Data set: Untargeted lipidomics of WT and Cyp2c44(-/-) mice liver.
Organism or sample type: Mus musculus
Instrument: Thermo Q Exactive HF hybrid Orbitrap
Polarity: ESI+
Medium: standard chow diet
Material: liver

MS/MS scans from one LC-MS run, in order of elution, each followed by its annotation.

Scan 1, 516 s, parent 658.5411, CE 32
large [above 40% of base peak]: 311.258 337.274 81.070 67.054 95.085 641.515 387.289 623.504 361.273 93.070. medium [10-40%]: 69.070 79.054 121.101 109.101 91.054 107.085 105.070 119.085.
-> Level 3: DG 38:6 | C41H68O5 | [M+NH4]+.
Assigned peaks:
- 67.054: C5H7+
- 69.070: C5H9+
- 79.054: C6H7+
- 81.070: C6H9+
- 91.054: C7H7+
- 93.070: C7H9+
- 95.085: C7H11+
- 105.070: C8H9+
- 107.085: C8H11+
- 109.101: C8H13+
- 119.085: C9H11+
- 311.258: C19H35O3+
- 337.274: C21H37O3+
- 361.273: C23H37O3+
- 387.289: C25H39O3+
- 623.504: C41H67O4+
- 641.515: C41H69O5+

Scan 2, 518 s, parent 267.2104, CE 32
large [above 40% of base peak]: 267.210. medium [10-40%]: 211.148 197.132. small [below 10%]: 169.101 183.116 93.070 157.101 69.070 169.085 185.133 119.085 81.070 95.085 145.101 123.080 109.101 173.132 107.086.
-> Ion formula C20H27+; adduct and structure open. (p = 1.00).
Assigned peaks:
- 69.070: C5H9+
- 81.070: C6H9+
- 93.070: C7H9+
- 95.085: C7H11+
- 107.086: C8H11+
- 109.101: C8H13+
- 119.085: C9H11+
- 145.101: C11H13+
- 157.101: C12H13+
- 169.101: C13H13+
- 173.132: C13H17+
- 183.116: C14H15+
- 185.133: C14H17+
- 197.132: C15H17+
- 211.148: C16H19+
- 267.210: C20H27+ precursor

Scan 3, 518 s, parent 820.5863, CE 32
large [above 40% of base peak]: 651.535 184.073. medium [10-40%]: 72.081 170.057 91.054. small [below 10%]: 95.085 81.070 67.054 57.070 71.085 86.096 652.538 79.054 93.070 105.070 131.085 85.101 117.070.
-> Ion formula probably C45H84NNaO8P+.
Assigned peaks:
- 57.070: C4H9+
- 67.054: C5H7+
- 71.085: C5H11+
- 72.081: C4H10N+
- 79.054: C6H7+
- 81.070: C6H9+
- 85.101: C6H13+
- 86.096: C5H12N+
- 91.054: C7H7+
- 93.070: C7H9+
- 95.085: C7H11+
- 105.070: C8H9+
- 117.070: C9H9+
- 131.085: C10H11+

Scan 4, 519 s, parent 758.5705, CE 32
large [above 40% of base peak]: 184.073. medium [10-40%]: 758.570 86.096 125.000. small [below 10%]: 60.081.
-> Fragments are those of a phosphatidylcholine. Mass fits PC 34:2, C42H80NO8P, as [M+H]+.
Assigned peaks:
- 86.096: C5H12N+
- 125.000: C2H6O4P+
- 184.073: C5H15NO4P+
- 758.570: C42H81NO8P+ precursor

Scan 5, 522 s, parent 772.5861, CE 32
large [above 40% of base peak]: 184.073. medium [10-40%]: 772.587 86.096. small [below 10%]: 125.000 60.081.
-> Ion formula C43H83NO8P+; adduct and structure open. Class: Glycerophospholipids. (p = 0.99).
Assigned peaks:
- 86.096: C5H12N+
- 125.000: C2H6O4P+
- 184.073: C5H15NO4P+
- 772.587: C43H83NO8P+ precursor

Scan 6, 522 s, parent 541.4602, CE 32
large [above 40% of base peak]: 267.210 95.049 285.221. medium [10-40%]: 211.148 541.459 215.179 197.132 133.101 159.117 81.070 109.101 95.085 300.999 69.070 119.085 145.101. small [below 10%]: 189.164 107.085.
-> Ion formula C36H61O3+; adduct and structure open. (p = 0.91).
Candidates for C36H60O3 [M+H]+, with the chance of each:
- CCCCCCCCCCCCCCCC(=O)OCC=C(C)C=CC=C(C)C=CC12OC1(C)CCCC2(C)C: 16%
- something else: 84%
Assigned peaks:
- 69.070: C5H9+
- 81.070: C6H9+
- 95.049: C6H7O+
- 95.085: C7H11+
- 107.085: C8H11+
- 109.101: C8H13+
- 119.085: C9H11+
- 133.101: C10H13+
- 145.101: C11H13+
- 159.117: C12H15+
- 189.164: C14H21+
- 197.132: C15H17+
- 211.148: C16H19+
- 215.179: C16H23+
- 267.210: C20H27+
- 285.221: C20H29O+
- 541.459: C36H61O3+ precursor

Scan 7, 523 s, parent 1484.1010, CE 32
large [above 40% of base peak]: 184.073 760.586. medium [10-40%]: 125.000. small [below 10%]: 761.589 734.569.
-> Not annotated.

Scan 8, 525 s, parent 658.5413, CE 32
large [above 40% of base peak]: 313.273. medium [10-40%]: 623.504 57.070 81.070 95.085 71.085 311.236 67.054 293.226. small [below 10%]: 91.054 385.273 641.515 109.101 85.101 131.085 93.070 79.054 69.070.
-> [M+NH4]+ of DG 16:0_22:6, C41H68O5 (rule-based lipid annotation).
Assigned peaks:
- 57.070: C4H9+
- 67.054: C5H7+
- 69.070: C5H9+
- 71.085: C5H11+
- 79.054: C6H7+
- 81.070: C6H9+
- 85.101: C6H13+
- 91.054: C7H7+
- 93.070: C7H9+
- 95.085: C7H11+
- 109.101: C8H13+
- 131.085: C10H11+
- 293.226: C22H29+
- 311.236: C22H31O+
- 313.273: C19H37O3+
- 385.273: C25H37O3+
- 623.504: C41H67O4+
- 641.515: C41H69O5+

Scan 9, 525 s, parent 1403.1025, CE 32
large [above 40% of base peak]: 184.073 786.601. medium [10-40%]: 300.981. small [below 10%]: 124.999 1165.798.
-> Unassigned.

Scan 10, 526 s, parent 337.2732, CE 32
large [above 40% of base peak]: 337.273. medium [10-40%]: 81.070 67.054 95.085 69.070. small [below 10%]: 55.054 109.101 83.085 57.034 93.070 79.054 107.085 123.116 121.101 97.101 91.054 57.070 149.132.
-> Ion formula C21H37O3+; adduct and structure open. (p = 1.00).
Assigned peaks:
- 55.054: C4H7+
- 57.034: C3H5O+
- 57.070: C4H9+
- 67.054: C5H7+
- 69.070: C5H9+
- 79.054: C6H7+
- 81.070: C6H9+
- 83.085: C6H11+
- 91.054: C7H7+
- 93.070: C7H9+
- 95.085: C7H11+
- 97.101: C7H13+
- 107.085: C8H11+
- 109.101: C8H13+
- 149.132: C11H17+
- 337.273: C21H37O3+ precursor

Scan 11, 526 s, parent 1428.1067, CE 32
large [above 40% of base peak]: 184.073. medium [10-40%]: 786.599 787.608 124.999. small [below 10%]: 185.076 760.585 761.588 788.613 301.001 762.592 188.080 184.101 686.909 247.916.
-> Unknown.

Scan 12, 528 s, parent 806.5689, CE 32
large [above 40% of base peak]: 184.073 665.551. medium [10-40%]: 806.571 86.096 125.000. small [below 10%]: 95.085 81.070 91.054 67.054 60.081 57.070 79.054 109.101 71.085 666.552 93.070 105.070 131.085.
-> Ion formula C46H81NO8P+; adduct and structure open. Class: Glycerophospholipids. (p = 0.99).
Assigned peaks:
- 60.081: C3H10N+
- 67.054: C5H7+
- 81.070: C6H9+
- 86.096: C5H12N+
- 91.054: C7H7+
- 95.085: C7H11+
- 125.000: C2H6O4P+
- 184.073: C5H15NO4P+
- 665.551: C44H73O4+
- 806.571: C46H81NO8P+ precursor

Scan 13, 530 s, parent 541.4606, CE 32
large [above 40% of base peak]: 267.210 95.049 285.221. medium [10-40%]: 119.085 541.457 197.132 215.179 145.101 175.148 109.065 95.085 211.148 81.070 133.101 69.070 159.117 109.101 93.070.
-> Ion formula C36H61O3+; adduct and structure open. (p = 0.91).
Candidates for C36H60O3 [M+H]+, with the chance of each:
- CCCCCCCCCCCCCCCC(=O)OCC=C(C)C=CC=C(C)C=CC12OC1(C)CCCC2(C)C: 16%
- something else: 84%
Assigned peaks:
- 69.070: C5H9+
- 81.070: C6H9+
- 93.070: C7H9+
- 95.049: C6H7O+
- 95.085: C7H11+
- 109.065: C7H9O+
- 109.101: C8H13+
- 119.085: C9H11+
- 133.101: C10H13+
- 145.101: C11H13+
- 159.117: C12H15+
- 175.148: C13H19+
- 197.132: C15H17+
- 211.148: C16H19+
- 215.179: C16H23+
- 267.210: C20H27+
- 285.221: C20H29O+
- 541.457: C36H61O3+ precursor

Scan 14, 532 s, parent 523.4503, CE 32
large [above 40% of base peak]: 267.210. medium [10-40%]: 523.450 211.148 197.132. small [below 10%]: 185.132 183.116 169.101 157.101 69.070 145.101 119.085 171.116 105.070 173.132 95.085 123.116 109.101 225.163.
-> Ion formula C36H59O2+; adduct and structure open. (p = 0.96).
Candidates, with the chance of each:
- CCCCCCCCCCCCCCCC(=O)OCC=C(C)C=CC=C(C)C#CC1=C(C)CCCC1(C)C as [M+H]+ (in silico): 7%
- CCCCCCCCCCCCCCCC(=O)OCC=C(C)C(O)C#CC(C)=CCC1=C(C)CCCC1(C)C as [M+H-H2O]+: 3%
- something else: 90%
Assigned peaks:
- 69.070: C5H9+
- 105.070: C8H9+
- 119.085: C9H11+
- 145.101: C11H13+
- 157.101: C12H13+
- 169.101: C13H13+
- 171.116: C13H15+
- 173.132: C13H17+
- 183.116: C14H15+
- 185.132: C14H17+
- 197.132: C15H17+
- 211.148: C16H19+
- 267.210: C20H27+
- 523.450: C36H59O2+ precursor

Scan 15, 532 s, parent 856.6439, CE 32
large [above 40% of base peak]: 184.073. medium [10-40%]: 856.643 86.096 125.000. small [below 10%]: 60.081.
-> Unknown.

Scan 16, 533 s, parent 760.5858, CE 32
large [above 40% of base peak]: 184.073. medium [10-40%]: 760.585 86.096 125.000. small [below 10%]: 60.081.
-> Lipid: PC 34:1 (C42H82NO8P, [M+H]+).
Assigned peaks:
- 60.081: C3H10N+
- 86.096: C5H12N+
- 125.000: C2H6O4P+
- 184.073: C5H15NO4P+
- 760.585: C42H83NO8P+ precursor

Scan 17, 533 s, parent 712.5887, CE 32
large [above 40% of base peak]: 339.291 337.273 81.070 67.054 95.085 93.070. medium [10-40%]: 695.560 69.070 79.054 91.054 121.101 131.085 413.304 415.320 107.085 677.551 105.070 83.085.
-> Ion formula C45H78NO5+; adduct and structure open. (p = 0.99).
Assigned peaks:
- 67.054: C5H7+
- 69.070: C5H9+
- 79.054: C6H7+
- 81.070: C6H9+
- 83.085: C6H11+
- 91.054: C7H7+
- 93.070: C7H9+
- 95.085: C7H11+
- 105.070: C8H9+
- 107.085: C8H11+
- 131.085: C10H11+
- 337.273: C21H37O3+
- 413.304: C27H41O3+
- 415.320: C27H43O3+
- 677.551: C45H73O4+
- 695.560: C45H75O5+

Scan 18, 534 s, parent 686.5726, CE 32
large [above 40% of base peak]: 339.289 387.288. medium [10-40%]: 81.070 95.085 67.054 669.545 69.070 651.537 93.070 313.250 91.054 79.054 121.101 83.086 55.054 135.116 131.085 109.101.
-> Head-group and chain ions give diacylglycerol: DG 18:1_22:5, C43H72O5, [M+NH4]+.
Assigned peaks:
- 55.054: C4H7+
- 67.054: C5H7+
- 69.070: C5H9+
- 79.054: C6H7+
- 81.070: C6H9+
- 83.086: C6H11+
- 91.054: C7H7+
- 93.070: C7H9+
- 95.085: C7H11+
- 109.101: C8H13+
- 131.085: C10H11+
- 135.116: C10H15+
- 339.289: C21H39O3+
- 387.288: C25H39O3+
- 651.537: C43H71O4+
- 669.545: C43H73O5+

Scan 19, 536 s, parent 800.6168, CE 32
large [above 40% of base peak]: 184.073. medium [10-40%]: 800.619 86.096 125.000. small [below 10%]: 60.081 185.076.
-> Ion formula C45H87NO8P+; adduct and structure open. Class: Glycerophospholipids. (p = 1.00).
Assigned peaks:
- 86.096: C5H12N+
- 125.000: C2H6O4P+
- 184.073: C5H15NO4P+
- 800.619: C45H87NO8P+ precursor

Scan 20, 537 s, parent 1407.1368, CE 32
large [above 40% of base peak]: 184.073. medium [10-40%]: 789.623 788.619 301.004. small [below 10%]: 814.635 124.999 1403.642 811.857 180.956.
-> No annotation.

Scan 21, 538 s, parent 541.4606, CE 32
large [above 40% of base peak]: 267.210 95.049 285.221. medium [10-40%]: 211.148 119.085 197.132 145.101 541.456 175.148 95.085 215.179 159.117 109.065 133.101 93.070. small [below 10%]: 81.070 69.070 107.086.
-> Ion formula C36H61O3+; adduct and structure open. (p = 0.91).
Candidates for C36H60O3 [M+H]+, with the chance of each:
- CCCCCCCCCCCCCCCC(=O)OCC=C(C)C=CC=C(C)C=CC12OC1(C)CCCC2(C)C: 16%
- something else: 84%
Assigned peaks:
- 69.070: C5H9+
- 81.070: C6H9+
- 93.070: C7H9+
- 95.049: C6H7O+
- 95.085: C7H11+
- 107.086: C8H11+
- 109.065: C7H9O+
- 119.085: C9H11+
- 133.101: C10H13+
- 145.101: C11H13+
- 159.117: C12H15+
- 175.148: C13H19+
- 197.132: C15H17+
- 211.148: C16H19+
- 215.179: C16H23+
- 267.210: C20H27+
- 285.221: C20H29O+
- 541.456: C36H61O3+ precursor

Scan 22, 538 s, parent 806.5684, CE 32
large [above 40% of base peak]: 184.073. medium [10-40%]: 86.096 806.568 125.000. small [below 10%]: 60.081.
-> Lipid PC 38:6 (C46H80NO8P, [M+H]+); chains and positions are not fixed. (p = 0.99).
Assigned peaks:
- 60.081: C3H10N+
- 86.096: C5H12N+
- 125.000: C2H6O4P+
- 184.073: C5H15NO4P+
- 806.568: C46H81NO8P+ precursor

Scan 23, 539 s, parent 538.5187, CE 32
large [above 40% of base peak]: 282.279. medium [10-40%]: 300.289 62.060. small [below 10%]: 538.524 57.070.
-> Ion C34H68NO3+, likely [M+H]+ of C34H67NO3; structure open. Class: Fatty Acyls. (p = 0.96).
Candidates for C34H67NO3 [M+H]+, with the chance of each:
- 2-(hexadecanoylamino)ethyl hexadecanoate, CCCCCCCCCCCCCCCC(=O)NCCOC(=O)CCCCCCCCCCCCCCC: 28%
- N-hexadecanoyl-N-(2-hydroxyethyl)hexadecanamide, CCCCCCCCCCCCCCCC(=O)N(CCO)C(=O)CCCCCCCCCCCCCCC: 18%
- 2-(2-heptylnonanoylamino)ethyl 2-hexyldecanoate, CCCCCCCCC(CCCCCC)C(=O)OCCNC(=O)C(CCCCCCC)CCCCCCC: 4%
- something else: 50%
Assigned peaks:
- 62.060: C2H8NO+
- 282.279: C18H36NO+
- 300.289: C18H38NO2+
- 538.524: C34H68NO3+ precursor

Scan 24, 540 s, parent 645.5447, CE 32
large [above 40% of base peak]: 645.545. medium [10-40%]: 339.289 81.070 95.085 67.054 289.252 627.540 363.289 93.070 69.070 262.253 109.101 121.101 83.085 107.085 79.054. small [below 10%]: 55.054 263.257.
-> Ion C41H73O5+, likely [M+H]+ of C41H72O5; structure open. Class: Glycerolipids. (p = 0.94).
Assigned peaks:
- 55.054: C4H7+
- 67.054: C5H7+
- 69.070: C5H9+
- 79.054: C6H7+
- 81.070: C6H9+
- 83.085: C6H11+
- 93.070: C7H9+
- 95.085: C7H11+
- 107.085: C8H11+
- 109.101: C8H13+
- 289.252: C20H33O+
- 339.289: C21H39O3+
- 363.289: C23H39O3+
- 645.545: C41H73O5+ precursor

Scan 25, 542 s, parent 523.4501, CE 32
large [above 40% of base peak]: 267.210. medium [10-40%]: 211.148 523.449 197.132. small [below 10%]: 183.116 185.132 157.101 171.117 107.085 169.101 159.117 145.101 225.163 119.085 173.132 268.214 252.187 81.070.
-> Ion formula C36H59O2+; adduct and structure open. (p = 0.96).
Candidates, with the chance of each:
- CCCCCCCCCCCCCCCC(=O)OCC=C(C)C=CC=C(C)C#CC1=C(C)CCCC1(C)C as [M+H]+ (in silico): 7%
- CCCCCCCCCCCCCCCC(=O)OCC=C(C)C(O)C#CC(C)=CCC1=C(C)CCCC1(C)C as [M+H-H2O]+: 3%
- something else: 90%
Assigned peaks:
- 107.085: C8H11+
- 157.101: C12H13+
- 171.117: C13H15+
- 183.116: C14H15+
- 185.132: C14H17+
- 197.132: C15H17+
- 211.148: C16H19+
- 267.210: C20H27+
- 523.449: C36H59O2+ precursor

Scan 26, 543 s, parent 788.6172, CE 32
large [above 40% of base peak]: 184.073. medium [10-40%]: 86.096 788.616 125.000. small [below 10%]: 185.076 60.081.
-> Level 3: PC 36:1 | C44H86NO8P | [M+H]+.
Assigned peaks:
- 60.081: C3H10N+
- 86.096: C5H12N+
- 125.000: C2H6O4P+
- 184.073: C5H15NO4P+
- 788.616: C44H87NO8P+ precursor

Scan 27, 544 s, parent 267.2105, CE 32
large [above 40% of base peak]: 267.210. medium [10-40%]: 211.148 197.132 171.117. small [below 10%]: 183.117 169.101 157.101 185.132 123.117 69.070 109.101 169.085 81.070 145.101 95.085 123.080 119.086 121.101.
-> Ion formula C20H27+; adduct and structure open. (p = 1.00).
Assigned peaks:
- 69.070: C5H9+
- 81.070: C6H9+
- 95.085: C7H11+
- 109.101: C8H13+
- 119.086: C9H11+
- 145.101: C11H13+
- 157.101: C12H13+
- 169.101: C13H13+
- 171.117: C13H15+
- 183.117: C14H15+
- 185.132: C14H17+
- 197.132: C15H17+
- 211.148: C16H19+
- 267.210: C20H27+ precursor

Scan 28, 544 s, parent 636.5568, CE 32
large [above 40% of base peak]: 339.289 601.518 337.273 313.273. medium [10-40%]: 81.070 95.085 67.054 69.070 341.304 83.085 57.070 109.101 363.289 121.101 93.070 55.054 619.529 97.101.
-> [M+NH4]+ of DG 36:3, C39H70O5 (rule-based lipid annotation).
Assigned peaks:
- 55.054: C4H7+
- 57.070: C4H9+
- 67.054: C5H7+
- 69.070: C5H9+
- 81.070: C6H9+
- 83.085: C6H11+
- 93.070: C7H9+
- 95.085: C7H11+
- 97.101: C7H13+
- 109.101: C8H13+
- 313.273: C19H37O3+
- 337.273: C21H37O3+
- 339.289: C21H39O3+
- 341.304: C21H41O3+
- 363.289: C23H39O3+
- 601.518: C39H69O4+
- 619.529: C39H71O5+

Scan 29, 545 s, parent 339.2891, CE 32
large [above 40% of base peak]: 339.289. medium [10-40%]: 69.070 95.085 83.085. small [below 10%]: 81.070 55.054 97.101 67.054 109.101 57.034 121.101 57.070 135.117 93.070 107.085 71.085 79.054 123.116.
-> Ion formula C21H39O3+; adduct and structure open. Class: Glycerolipids. Possibly formed in the source. (p = 1.00).
Assigned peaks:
- 55.054: C4H7+
- 57.034: C3H5O+
- 57.070: C4H9+
- 67.054: C5H7+
- 69.070: C5H9+
- 71.085: C5H11+
- 79.054: C6H7+
- 81.070: C6H9+
- 83.085: C6H11+
- 93.070: C7H9+
- 95.085: C7H11+
- 97.101: C7H13+
- 107.085: C8H11+
- 109.101: C8H13+
- 135.117: C10H15+
- 339.289: C21H39O3+ precursor
